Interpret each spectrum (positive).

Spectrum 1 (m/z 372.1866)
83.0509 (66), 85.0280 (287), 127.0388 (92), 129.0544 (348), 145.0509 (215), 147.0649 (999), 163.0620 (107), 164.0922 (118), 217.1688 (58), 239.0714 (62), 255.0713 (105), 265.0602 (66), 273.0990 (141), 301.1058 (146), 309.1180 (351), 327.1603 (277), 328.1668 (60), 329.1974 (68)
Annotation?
Ion C14H30NO10+, likely [M+NH4]+ of C14H26O10; structure open. Retention time: 1.0 min.
Ranked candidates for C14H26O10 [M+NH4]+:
- Ethyl rutinoside, CCOC1OC(COC2OC(C)C(O)C(O)C2O)C(O)C(O)C1O, p=0.13
- CCOC1OC(CO)C(O)C(O)C1OC1OC(C)C(O)C(O)C1O (in silico), p=0.06
- other, p=0.81
Annotated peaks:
- m/z 85.0280 C4H5O2+
- m/z 127.0388 C6H7O3+
- m/z 129.0544 C6H9O3+
- m/z 145.0509 C6H9O4+
- m/z 147.0649 C6H11O4+
- m/z 164.0922 C6H14NO4+
- m/z 255.0713 C8H15O9+
- m/z 273.0990 C12H17O7+ loss of C2H13NO3
- m/z 309.1180 C12H21O9+ loss of C2H9NO

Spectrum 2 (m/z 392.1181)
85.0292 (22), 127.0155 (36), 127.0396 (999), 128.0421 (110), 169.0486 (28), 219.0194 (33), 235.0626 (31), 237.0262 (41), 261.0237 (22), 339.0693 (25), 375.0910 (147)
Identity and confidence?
Ion C15H22NO11+, likely [M+NH4]+ of C15H18O11; structure open. Retention time: 1.1 min.
Ranked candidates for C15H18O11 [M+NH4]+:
- O=C(O)CC(=O)OCC1OC(Oc2cc(O)cc(O)c2)C(O)C(O)C1O (in silico), p=0.18
- other, p=0.82
Annotated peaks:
- m/z 127.0396 C6H7O3+
- m/z 237.0262 C7H9O9+
- m/z 375.0910 C15H19O11+ loss of NH3

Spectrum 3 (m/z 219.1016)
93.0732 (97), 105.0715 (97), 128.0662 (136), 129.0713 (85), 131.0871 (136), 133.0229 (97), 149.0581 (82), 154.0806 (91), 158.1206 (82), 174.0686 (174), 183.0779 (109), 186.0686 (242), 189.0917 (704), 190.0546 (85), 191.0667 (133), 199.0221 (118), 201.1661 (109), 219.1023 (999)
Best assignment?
Ion formula C13H15O3+; adduct and structure open. Retention time: 2.2 min.
Annotated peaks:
- m/z 105.0715 C8H9+
- m/z 129.0713 C10H9+ loss of C3H6O3
- m/z 131.0871 C10H11+ loss of C3H4O3
- m/z 189.0917 C12H13O2+ loss of CH2O
- m/z 219.1023 precursor

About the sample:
Species: Citrus sinensis
Instrument: maXis 4G
Preparation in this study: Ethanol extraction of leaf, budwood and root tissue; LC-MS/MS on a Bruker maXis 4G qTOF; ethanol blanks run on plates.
Strain: Valencia scion
Extract: ethanol
Material: Budwood
Disease rating: 5
Setting: orchard grove
Genotype: rootstock Swingle
Data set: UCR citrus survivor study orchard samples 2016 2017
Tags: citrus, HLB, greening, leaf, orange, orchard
